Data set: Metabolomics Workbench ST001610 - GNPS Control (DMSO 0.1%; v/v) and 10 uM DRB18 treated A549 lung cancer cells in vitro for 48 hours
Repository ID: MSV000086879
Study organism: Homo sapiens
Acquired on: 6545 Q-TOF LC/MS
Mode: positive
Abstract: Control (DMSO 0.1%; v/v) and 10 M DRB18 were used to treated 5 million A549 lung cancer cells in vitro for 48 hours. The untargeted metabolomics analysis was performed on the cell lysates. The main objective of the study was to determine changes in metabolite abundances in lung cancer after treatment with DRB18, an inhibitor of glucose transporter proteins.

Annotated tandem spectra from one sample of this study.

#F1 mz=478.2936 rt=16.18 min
60.082 20
62.059 20 C2H8NO+
81.067 24
83.086 15 C6H11+
85.028 56 C4H5O2+
85.100 15 C6H13+
109.101 18 C8H13+
133.085 18 C6H13O3+
337.272 100 C21H37O3+
338.277 48
Annotation: [M+H]+ of LPE 18:2, C23H44NO7P (rule-based lipid annotation).

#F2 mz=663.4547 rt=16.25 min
439.206 15
495.265 74 C30H40O4P+
496.267 23
497.264 14
551.329 100 C34H48O4P+
552.330 52
553.344 10
607.393 79 C38H56O4P+ (loss of C4H8)
608.396 46 C38H57O4P+•
663.457 62 C42H64O4P+ (precursor)
Annotation: [M+H]+, C42H63O4P, CC(C)(C)c1ccc(OP(=O)(Oc2ccc(C(C)(C)C)cc2C(C)(C)C)Oc2ccc(C(C)(C)C)cc2C(C)(C)C)c(C(C)(C)C)c1, Tris(2,4-di-tert-butylphenyl)phosphate [level 2]

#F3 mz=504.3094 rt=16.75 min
62.061 12
67.052 11
97.102 11
123.080 10 C8H11O+
129.055 12 C6H9O3+
149.127 10
159.116 10 C12H15+
363.289 100 C23H39O3+
364.292 24
365.290 11
Annotation: Lipid: LPE 20:3 (C25H46NO7P, [M+H]+). The chain is known only by its carbons and double bonds.

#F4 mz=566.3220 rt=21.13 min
86.096 13 C5H12N+
104.107 35 C5H14NO+
146.982 18 C2H5NaO4P+
184.074 100
185.078 4
207.996 3
383.249 5
507.247 15 C25H41NaO7P+ (loss of C3H9N)
550.323 3
566.323 5 C28H50NNaO7P+ (precursor)
Annotation: The ion is C28H50NNaO7P+. Likely class: Glycerophospholipids.
